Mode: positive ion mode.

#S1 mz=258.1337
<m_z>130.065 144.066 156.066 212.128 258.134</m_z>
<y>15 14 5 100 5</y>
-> Likely formula C12H19NO5 ([M+H]+, ion C12H20NO5+). Likely class: Carboxylic acids and derivatives. RT = 5.7 min.
Assigned peaks: 130.065: C9H8N+; 144.066: C6H10NO3+; 156.066: C7H10NO3+; 212.128: C11H18NO3+ (CH2O2 lost); 258.134: C12H20NO5+ precursor
Chance of each structure for C12H19NO5 [M+H]+: COC(=O)C1CC(=O)N(C(CC(C)C)C(=O)O)C1 0.12; CCC(C)C(C(=O)O)N1CC(C(=O)OC)CC1=O 0.06; something else 0.82

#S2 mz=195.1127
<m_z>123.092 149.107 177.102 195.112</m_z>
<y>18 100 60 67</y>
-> Composition C10H15N2O2+; not identified further. RT = 6.1 min.
Assigned peaks: 123.092: C7H11N2+ (C3H4O2 lost); 149.107: C9H13N2+ (CH2O2 lost); 177.102: C10H13N2O+ (H2O lost); 195.112: C10H15N2O2+ precursor

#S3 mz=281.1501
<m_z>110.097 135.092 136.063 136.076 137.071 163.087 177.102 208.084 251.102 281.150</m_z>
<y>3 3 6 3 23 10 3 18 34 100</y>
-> Composition C14H21N2O4+; not identified further. This ion alone may not settle the call. RT = 6.1 min.
Assigned peaks: 110.097: C7H12N+; 135.092: C8H11N2+; 136.063: C7H8N2O+•; 136.076: C8H10NO+; 137.071: C7H9N2O+; 163.087: C9H11N2O+; 177.102: C10H13N2O+; 208.084: C10H12N2O3+•; 251.102: C12H15N2O4+ (C2H6 lost); 281.150: C14H21N2O4+ precursor

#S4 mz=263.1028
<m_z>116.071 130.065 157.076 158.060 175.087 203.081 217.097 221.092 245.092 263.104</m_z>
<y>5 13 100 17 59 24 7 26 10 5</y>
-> Likely formula C13H14N2O4 ([M+H]+, ion C13H15N2O4+). Likely class: Indoles and derivatives. RT = 5.7 min.
Assigned peaks: 116.071: C5H10NO2+; 130.065: C9H8N+; 157.076: C10H9N2+; 158.060: C10H8NO+; 175.087: C10H11N2O+ (C3H4O3 lost); 203.081: C11H11N2O2+ (C2H4O2 lost); 217.097: C12H13N2O2+ (CH2O2 lost); 221.092: C11H13N2O3+ (C2H2O lost); 245.092: C13H13N2O3+ (H2O lost); 263.104: C13H15N2O4+ precursor
Chance of each structure for C13H14N2O4 [M+H]+: CC(=O)N1C(C(=O)O)CC2(O)c3ccccc3NC12 0.40; 2-acetamido-3-(2-oxo-1,3-dihydroindol-3-yl)propanoic acid, CC(=O)NC(CC1C(=O)Nc2ccccc21)C(=O)O 0.16; something else 0.44

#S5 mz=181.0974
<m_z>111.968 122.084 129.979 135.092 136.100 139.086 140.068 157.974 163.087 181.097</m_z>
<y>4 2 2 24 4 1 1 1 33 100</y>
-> Composition C9H13N2O2+; not identified further. RT = 5.5 min.
Assigned peaks: 135.092: C8H11N2+ (CH2O2 lost); 136.100: C8H12N2+•; 163.087: C9H11N2O+ (H2O lost); 181.097: C9H13N2O2+ precursor

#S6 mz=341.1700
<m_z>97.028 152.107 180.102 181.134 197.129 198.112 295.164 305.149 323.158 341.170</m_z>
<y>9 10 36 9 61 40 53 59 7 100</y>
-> Composition C16H25N2O6+; not identified further. RT = 5.5 min.
Assigned peaks: 97.028: C5H5O2+; 152.107: C9H14NO+; 180.102: C10H14NO2+; 181.134: C10H17N2O+; 197.129: C10H17N2O2+; 198.112: C10H16NO3+; 295.164: C15H23N2O4+ (CH2O2 lost); 305.149: C16H21N2O4+ (2 H2O lost); 341.170: C16H25N2O6+ precursor
Chance of each structure for C16H24N2O6 [M+H]+: Miridesap, O=C(O)C1CCCN1C(=O)CCCCC(=O)N1CCCC1C(=O)O 0.19; something else 0.81

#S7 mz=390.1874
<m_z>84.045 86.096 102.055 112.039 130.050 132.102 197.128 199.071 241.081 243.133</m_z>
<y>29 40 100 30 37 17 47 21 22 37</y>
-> Likely formula C16H27N3O8 ([M+H]+, ion C16H28N3O8+). RT = 5.5 min.
Assigned peaks: 84.045: C4H6NO+; 86.096: C5H12N+; 102.055: C4H8NO2+; 112.039: C5H6NO2+; 130.050: C5H8NO3+; 132.102: C6H14NO2+; 197.128: C10H17N2O2+; 199.071: C8H11N2O4+; 241.081: C10H13N2O5+; 243.133: C11H19N2O4+

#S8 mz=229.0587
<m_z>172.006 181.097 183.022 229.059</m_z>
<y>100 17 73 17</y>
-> Unassigned. RT = 5.5 min

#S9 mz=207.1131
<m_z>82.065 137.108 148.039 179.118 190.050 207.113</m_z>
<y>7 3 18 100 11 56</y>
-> Composition C11H15N2O2+; not identified further. RT = 5.9 min.
Assigned peaks: 82.065: C5H8N+; 148.039: C8H6NO2+ (C3H9N lost); 179.118: C10H15N2O+ (CO lost); 207.113: C11H15N2O2+ precursor
Chance of each structure for C11H16N2O3 [M+H-H2O]+: O=C(O)C1CCCN1C(=O)C1=NCCCC1 (in silico) 0.13; something else 0.87

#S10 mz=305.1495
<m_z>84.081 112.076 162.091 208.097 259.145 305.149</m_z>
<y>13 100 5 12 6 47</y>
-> Likely formula C16H20N2O4 ([M+H]+, ion C16H21N2O4+). Likely class: Carboxylic acids and derivatives. RT = 5.7 min.
Assigned peaks: 84.081: C5H10N+; 112.076: C6H10NO+; 162.091: C10H12NO+; 208.097: C11H14NO3+ (C5H7NO lost); 259.145: C15H19N2O2+ (CH2O2 lost); 305.149: C16H21N2O4+ precursor
Chance of each structure for C16H20N2O4 [M+H]+: CC(=O)N1CCCC1C(=O)NC(Cc1ccccc1)C(=O)O 0.23; CC(=O)NC(Cc1ccccc1)C(=O)N1CCCC1C(=O)O 0.04; something else 0.73

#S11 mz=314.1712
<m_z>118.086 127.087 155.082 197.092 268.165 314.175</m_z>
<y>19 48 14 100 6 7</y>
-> Ion C14H24N3O5+; neutral C14H23N3O5, RDBE 5; structure open. RT = 6.2 min.
Assigned peaks: 118.086: C5H12NO2+; 127.087: C6H11N2O+; 155.082: C7H11N2O2+; 197.092: C9H13N2O3+; 268.165: C13H22N3O3+ (CH2O2 lost); 314.175: C14H24N3O5+ precursor

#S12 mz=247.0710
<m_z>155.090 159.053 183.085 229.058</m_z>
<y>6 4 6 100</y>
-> Unassigned. RT = 5.9 min

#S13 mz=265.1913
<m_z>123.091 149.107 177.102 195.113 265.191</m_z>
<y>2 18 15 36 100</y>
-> Composition C15H25N2O2+; not identified further. RT = 6.1 min.
Assigned peaks: 123.091: C7H11N2+; 149.107: C9H13N2+; 177.102: C10H13N2O+ (C5H12O lost); 195.113: C10H15N2O2+ (C5H10 lost); 265.191: C15H25N2O2+ precursor

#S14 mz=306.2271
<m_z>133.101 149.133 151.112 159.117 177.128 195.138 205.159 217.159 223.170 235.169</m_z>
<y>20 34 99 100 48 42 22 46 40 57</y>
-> Likely formula C15H28O5 ([M+NH4]+, ion C15H32NO5+). RT = 5.5 min.
Assigned peaks: 133.101: C10H13+; 149.133: C11H17+; 151.112: C10H15O+; 159.117: C12H15+; 177.128: C12H17O+; 195.138: C12H19O2+; 205.159: C14H21O+; 217.159: C15H21O+ (H11NO4 lost); 223.170: C14H23O2+ (CH9NO3 lost); 235.169: C15H23O2+ (H9NO3 lost)

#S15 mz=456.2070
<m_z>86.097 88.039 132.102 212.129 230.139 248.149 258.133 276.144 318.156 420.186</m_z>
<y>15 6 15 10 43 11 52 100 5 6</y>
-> Likely formula C18H33NO12 ([M+H]+, ion C18H34NO12+). RT = 5.5 min.
Assigned peaks: 86.097: C5H12N+; 88.039: C3H6NO2+; 132.102: C6H14NO2+; 212.129: C11H18NO3+; 230.139: C11H20NO4+; 248.149: C11H22NO5+; 258.133: C12H20NO5+; 276.144: C12H22NO6+; 318.156: C14H24NO7+; 420.186: C18H30NO10+ (2 H2O lost)
Chance of each structure for C18H33NO12 [M+H]+: CC(C)CC(NCC1(O)OCC(O)C(OC2OC(CO)C(O)C(O)C2O)C1O)C(=O)O 0.20; CC(C)CC(NCC1(O)OC(CO)C(OC2OC(CO)C(O)C(O)C2O)C1O)C(=O)O 0.13; something else 0.67

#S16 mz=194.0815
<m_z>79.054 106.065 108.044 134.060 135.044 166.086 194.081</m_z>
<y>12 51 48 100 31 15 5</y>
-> Composition C10H12NO3+; not identified further. RT = 5.8 min.
Assigned peaks: 79.054: C6H7+; 106.065: C7H8N+ (C3H4O3 lost); 108.044: C6H6NO+ (C4H6O2 lost); 134.060: C8H8NO+ (C2H4O2 lost); 135.044: C8H7O2+ (C2H5NO lost); 166.086: C9H12NO2+ (CO lost); 194.081: C10H12NO3+ precursor

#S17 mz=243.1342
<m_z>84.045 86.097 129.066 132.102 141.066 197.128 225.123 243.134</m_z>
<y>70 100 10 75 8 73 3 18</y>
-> Likely formula C11H18N2O4 ([M+H]+, ion C11H19N2O4+). Likely class: Carboxylic acids and derivatives. RT = 5.7 min.
Assigned peaks: 84.045: C4H6NO+; 86.097: C5H12N+; 129.066: C5H9N2O2+; 132.102: C6H14NO2+; 141.066: C6H9N2O2+; 197.128: C10H17N2O2+ (CH2O2 lost); 243.134: C11H19N2O4+ precursor
Chance of each structure for C11H18N2O4 [M+H]+: 3-(5-butan-2-yl-3,6-dioxopiperazin-2-yl)propanoic acid, CCC(C)C1NC(=O)C(CCC(=O)O)NC1=O 0.07; PyroglutamylIsoleucine, CCC(C)C(NC(=O)C1CCC(=O)N1)C(=O)O 0.06; Pyroglutamylleucine, CC(C)CC(NC(=O)C1CCC(=O)N1)C(=O)O 0.05; something else 0.82

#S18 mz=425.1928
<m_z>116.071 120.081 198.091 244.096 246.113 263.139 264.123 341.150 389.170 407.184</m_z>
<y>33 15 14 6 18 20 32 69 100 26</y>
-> Likely formula C20H28N2O8 ([M+H]+, ion C20H29N2O8+). Likely class: Carboxylic acids and derivatives. RT = 5.8 min.
Assigned peaks: 116.071: C5H10NO2+; 120.081: C8H10N+; 198.091: C13H12NO+; 244.096: C14H14NO3+; 246.113: C14H16NO3+; 263.139: C14H19N2O3+; 264.123: C14H18NO4+; 341.150: C19H21N2O4+ (CH8O4 lost); 389.170: C20H25N2O6+ (2 H2O lost)
Chance of each structure for C20H28N2O8 [M+H]+: O=C(CNC(Cc1ccccc1)C(=O)N1CCCC1C(=O)O)C(O)C(O)C(O)CO (in silico) 0.13; O=C(O)C1CCCN1C(=O)C(Cc1ccccc1)NCC1(O)OC(CO)C(O)C1O (in silico) 0.04; something else 0.83

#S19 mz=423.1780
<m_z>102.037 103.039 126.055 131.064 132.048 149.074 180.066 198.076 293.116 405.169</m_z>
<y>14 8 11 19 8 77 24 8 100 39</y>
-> Likely formula C17H30N2O8S ([M+H]+, ion C17H31N2O8S+). RT = 6.0 min.
Assigned peaks: 102.037: C4H8NS+; 103.039: C4H7O3+; 126.055: C6H8NO2+; 131.064: C5H11N2S+; 132.048: C5H10NOS+; 149.074: C5H13N2OS+; 180.066: C9H10NO3+; 198.076: C9H12NO4+; 293.116: C11H21N2O5S+; 405.169: C17H29N2O7S+ (H2O lost)
Chance of each structure for C17H30N2O8S [M+H]+: CC(C)(CO)C(O)C(=O)NCCC(=O)NCCSC(=O)CC(O)CCC(=O)O 0.11; CC(O)(CC(=O)O)CC(=O)SCCNC(=O)CCNC(=O)C(O)C(C)(C)CO (in silico) 0.05; something else 0.84

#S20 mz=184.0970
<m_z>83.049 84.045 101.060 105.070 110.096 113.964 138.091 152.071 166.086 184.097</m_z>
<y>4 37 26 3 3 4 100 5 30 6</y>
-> Composition C9H14NO3+; not identified further. RT = 5.5 min.
Assigned peaks: 84.045: C4H6NO+; 101.060: C5H9O2+ (C4H5NO lost); 138.091: C8H12NO+ (CH2O2 lost); 152.071: C8H10NO2+ (CH4O lost); 166.086: C9H12NO2+ (H2O lost); 184.097: C9H14NO3+ precursor

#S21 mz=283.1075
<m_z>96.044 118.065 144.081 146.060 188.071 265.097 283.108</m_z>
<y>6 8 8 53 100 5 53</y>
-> Composition C16H15N2O3+; not identified further. RT = 5.8 min.
Assigned peaks: 96.044: C5H6NO+; 118.065: C8H8N+; 144.081: C10H10N+; 146.060: C9H8NO+; 188.071: C11H10NO2+ (C5H5NO lost); 265.097: C16H13N2O2+ (H2O lost); 283.108: C16H15N2O3+ precursor
Chance of each structure for C16H15N2O3 [M]+: O=C(O)C(Cc1c[nH]c2ccccc12)[n+]1cccc(O)c1 (in silico) 0.23; something else 0.77

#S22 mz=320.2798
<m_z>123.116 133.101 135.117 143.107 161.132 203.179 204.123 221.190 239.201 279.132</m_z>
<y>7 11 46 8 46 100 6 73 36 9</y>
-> Tentative composition C17H38NO4+. RT = 6.0 min.
Assigned peaks: 123.116: C9H15+; 133.101: C10H13+; 135.117: C10H15+; 143.107: C8H15O2+; 161.132: C12H17+; 203.179: C15H23+; 221.190: C15H25O+ (C2H13NO3 lost); 239.201: C15H27O2+ (C2H11NO2 lost)

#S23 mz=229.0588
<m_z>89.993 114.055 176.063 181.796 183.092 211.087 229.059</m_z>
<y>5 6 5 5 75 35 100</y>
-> Not annotated. RT = 5.8 min

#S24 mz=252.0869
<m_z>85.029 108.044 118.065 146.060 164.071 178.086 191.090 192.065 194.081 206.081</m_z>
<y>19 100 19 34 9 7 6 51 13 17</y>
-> Likely formula C12H13NO5 ([M+H]+, ion C12H14NO5+). RT = 5.5 min.
Assigned peaks: 85.029: C4H5O2+; 108.044: C6H6NO+; 118.065: C8H8N+; 146.060: C9H8NO+; 164.071: C9H10NO2+ (C3H4O3 lost); 178.086: C10H12NO2+ (C2H2O3 lost); 192.065: C10H10NO3+ (C2H4O2 lost); 194.081: C10H12NO3+ (C2H2O2 lost); 206.081: C11H12NO3+ (CH2O2 lost)

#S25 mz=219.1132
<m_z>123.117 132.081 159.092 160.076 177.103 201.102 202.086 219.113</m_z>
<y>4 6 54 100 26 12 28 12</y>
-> Likely formula C12H14N2O2 ([M+H]+, ion C12H15N2O2+). Likely class: Indoles and derivatives. RT = 6.1 min.
Assigned peaks: 132.081: C9H10N+ (C3H5NO2 lost); 159.092: C10H11N2+ (C2H4O2 lost); 160.076: C10H10NO+ (C2H5NO lost); 177.103: C10H13N2O+ (C2H2O lost); 201.102: C12H13N2O+ (H2O lost); 202.086: C12H12NO2+ (NH3 lost); 219.113: C12H15N2O2+ precursor
Chance of each structure for C12H14N2O2 [M+H]+: N-Acetylserotonin, CC(=O)NCCc1c[nH]c2ccc(O)cc12 0.11; 3a-acetoxyl-1,2,3,3a,8,8a-hexahydropyrrolo-[2,3-b]indol, CC(=O)OC12CCNC1Nc1ccccc12 0.03; something else 0.86

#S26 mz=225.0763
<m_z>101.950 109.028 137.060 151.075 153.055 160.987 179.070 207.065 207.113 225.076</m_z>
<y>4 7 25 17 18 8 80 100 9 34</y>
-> Likely formula C11H12O5 ([M+H]+, ion C11H13O5+). RT = 5.9 min.
Assigned peaks: 109.028: C6H5O2+; 137.060: C8H9O2+ (C3H4O3 lost); 151.075: C9H11O2+ (C2H2O3 lost); 153.055: C8H9O3+ (C3H4O2 lost); 179.070: C10H11O3+ (CH2O2 lost); 207.065: C11H11O4+ (H2O lost); 225.076: C11H13O5+ precursor

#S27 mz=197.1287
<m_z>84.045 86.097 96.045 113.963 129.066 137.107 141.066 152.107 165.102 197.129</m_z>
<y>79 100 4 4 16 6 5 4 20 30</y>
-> Composition C10H17N2O2+; not identified further. Likely class: Carboxylic acids and derivatives. RT = 5.7 min.
Assigned peaks: 84.045: C4H6NO+; 86.097: C5H12N+; 96.045: C5H6NO+; 129.066: C5H9N2O2+ (C5H8 lost); 137.107: C8H13N2+ (C2H4O2 lost); 141.066: C6H9N2O2+ (C4H8 lost); 152.107: C9H14NO+ (CH3NO lost); 165.102: C9H13N2O+ (CH4O lost); 197.129: C10H17N2O2+ precursor

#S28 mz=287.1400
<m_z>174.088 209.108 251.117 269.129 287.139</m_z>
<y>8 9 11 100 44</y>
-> Likely formula C16H18N2O3 ([M+H]+, ion C16H19N2O3+). Likely class: Harmala alkaloids. RT = 6.1 min.
Assigned peaks: 209.108: C14H13N2+ (C2H6O3 lost); 251.117: C16H15N2O+ (2 H2O lost); 269.129: C16H17N2O2+ (H2O lost); 287.139: C16H19N2O3+ precursor
Chance of each structure for C16H18N2O3 [M+H]+: OCC(O)C(O)CCc1nccc2c1[nH]c1ccccc12 (in silico) 0.11; something else 0.89

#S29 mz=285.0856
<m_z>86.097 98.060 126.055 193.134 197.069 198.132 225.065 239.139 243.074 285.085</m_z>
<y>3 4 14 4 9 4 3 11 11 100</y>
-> Likely formula C13H14N2O4 ([M+Na]+, ion C13H14N2NaO4+). RT = 5.4 min.
Assigned peaks: 98.060: C5H8NO+; 126.055: C6H8NO2+; 197.069: C10H10N2NaO+ (C3H4O3 lost); 225.065: C11H10N2NaO2+ (C2H4O2 lost); 243.074: C11H12N2NaO3+ (C2H2O lost); 285.085: C13H14N2NaO4+ precursor
Chance of each structure for C13H14N2O4 [M+Na]+: 2-acetamido-3-(5-hydroxy-1H-indol-3-yl)propanoic acid, CC(=O)NC(Cc1c[nH]c2ccc(O)cc12)C(=O)O 0.14; CC(=O)NC(Cc1c[nH]c2cc(O)ccc12)C(=O)O 0.05; something else 0.81

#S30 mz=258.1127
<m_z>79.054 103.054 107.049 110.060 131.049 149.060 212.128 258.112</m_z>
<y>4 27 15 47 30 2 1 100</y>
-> Composition C15H16NO3+; not identified further. RT = 6.2 min.
Assigned peaks: 79.054: C6H7+; 103.054: C8H7+; 107.049: C7H7O+; 110.060: C6H8NO+; 131.049: C9H7O+; 258.112: C15H16NO3+ precursor

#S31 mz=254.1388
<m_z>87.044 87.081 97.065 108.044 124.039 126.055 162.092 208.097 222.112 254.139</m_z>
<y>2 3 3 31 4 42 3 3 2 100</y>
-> Composition C13H20NO4+; not identified further. RT = 5.7 min.
Assigned peaks: 87.081: C5H11O+; 97.065: C6H9O+; 108.044: C6H6NO+; 124.039: C6H6NO2+; 126.055: C6H8NO2+; 162.092: C10H12NO+ (C3H8O3 lost); 208.097: C11H14NO3+ (C2H6O lost); 254.139: C13H20NO4+ precursor

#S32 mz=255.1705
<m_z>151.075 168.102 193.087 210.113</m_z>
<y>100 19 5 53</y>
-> Likely formula C13H19NO3 ([M+NH4]+, ion C13H23N2O3+). RT = 5.7 min.
Assigned peaks: 151.075: C9H11O2+; 168.102: C9H14NO2+ (C4H9NO lost); 210.113: C11H16NO3+ (C2H7N lost)
Chance of each structure for C13H19NO3 [M+NH4]+: CCCC(=O)NCCc1ccc(O)c(OC)c1 (in silico) 0.15; COc1cc(CCNC(=O)C(C)C)ccc1O (in silico) 0.06; something else 0.79

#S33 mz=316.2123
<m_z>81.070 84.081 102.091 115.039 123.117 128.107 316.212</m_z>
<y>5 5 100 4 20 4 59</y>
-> Likely formula C16H29NO5 ([M+H]+, ion C16H30NO5+). Likely class: Fatty Acyls. RT = 5.5 min.
Assigned peaks: 81.070: C6H9+; 84.081: C5H10N+; 102.091: C5H12NO+; 115.039: C5H7O3+; 123.117: C9H15+; 316.212: C16H30NO5+ precursor
Chance of each structure for C16H29NO5 [M+H]+: COC(=O)CCC(=O)OCCN1C(C)(C)CC(O)CC1(C)C 0.11; CC1(C)CC(OC(=O)CCCC(=O)O)CC(C)(C)N1CCO (in silico) 0.03; COC(=O)CCC(=O)OC1CC(C)(C)N(CCO)C(C)(C)C1 (in silico) 0.03; something else 0.83

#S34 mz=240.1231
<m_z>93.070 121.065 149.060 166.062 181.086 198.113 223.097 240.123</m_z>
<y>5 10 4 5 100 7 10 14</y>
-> Composition C12H18NO4+; not identified further. RT = 6.1 min.
Assigned peaks: 93.070: C7H9+; 121.065: C8H9O+; 181.086: C10H13O3+ (C2H5NO lost); 198.113: C10H16NO3+ (C2H2O lost); 223.097: C12H15O4+ (NH3 lost); 240.123: C12H18NO4+ precursor

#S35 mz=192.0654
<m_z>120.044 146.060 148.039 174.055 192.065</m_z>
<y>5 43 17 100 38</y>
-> Composition C10H10NO3+; not identified further. RT = 5.4 min.
Assigned peaks: 120.044: C7H6NO+ (C3H4O2 lost); 146.060: C9H8NO+ (CH2O2 lost); 148.039: C8H6NO2+ (C2H4O lost); 174.055: C10H8NO2+ (H2O lost); 192.065: C10H10NO3+ precursor

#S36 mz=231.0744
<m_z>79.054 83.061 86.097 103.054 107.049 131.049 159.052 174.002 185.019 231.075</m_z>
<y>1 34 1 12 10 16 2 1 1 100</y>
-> Composition C10H12N2NaO3+; not identified further. This ion alone may not settle the call. RT = 5.5 min.
Assigned peaks: 79.054: C6H7+; 83.061: C4H7N2+; 103.054: C8H7+; 107.049: C7H7O+; 131.049: C9H7O+; 159.052: C7H8N2NaO+ (C3H4O2 lost); 231.075: C10H12N2NaO3+ precursor

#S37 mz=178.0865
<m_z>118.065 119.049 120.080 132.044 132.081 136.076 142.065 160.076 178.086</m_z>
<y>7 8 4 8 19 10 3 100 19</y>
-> Likely formula C10H11NO2 ([M+H]+, ion C10H12NO2+). RT = 6.0 min.
Assigned peaks: 118.065: C8H8N+ (C2H4O2 lost); 119.049: C8H7O+ (C2H5NO lost); 132.044: C8H6NO+ (C2H6O lost); 132.081: C9H10N+ (CH2O2 lost); 136.076: C8H10NO+ (C2H2O lost); 160.076: C10H10NO+ (H2O lost); 178.086: C10H12NO2+ precursor
Chance of each structure for C10H11NO2 [M+H]+: 3-(2-hydroxyethyl)-1,3-dihydroindol-2-one, O=C1Nc2ccccc2C1CCO 0.09; 3-hydroxy-1,3,4,5-tetrahydro-1-benzazepin-2-one, O=C1Nc2ccccc2CCC1O 0.08; 3a-Hydroxyfuroindoline, OC12CCOC1Nc1ccccc12 0.04; CC1c2ccccc2NC(=O)C1O (in silico) 0.03; something else 0.76

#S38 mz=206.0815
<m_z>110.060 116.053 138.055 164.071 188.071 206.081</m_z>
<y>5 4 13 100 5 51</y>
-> Likely formula C11H11NO3 ([M+H]+, ion C11H12NO3+). RT = 6.1 min.
Assigned peaks: 110.060: C6H8NO+ (C5H4O2 lost); 138.055: C7H8NO2+ (C4H4O lost); 164.071: C9H10NO2+ (C2H2O lost); 188.071: C11H10NO2+ (H2O lost); 206.081: C11H12NO3+ precursor

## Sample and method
Organism: Fusarium culmorum
Mass spectrometer: Q-Exactive
Preparation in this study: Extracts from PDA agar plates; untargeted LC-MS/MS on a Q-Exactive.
Medium: PDA agar
Treatment: monoculture
Data set: Fusarium - Serratia Interaction
Accession: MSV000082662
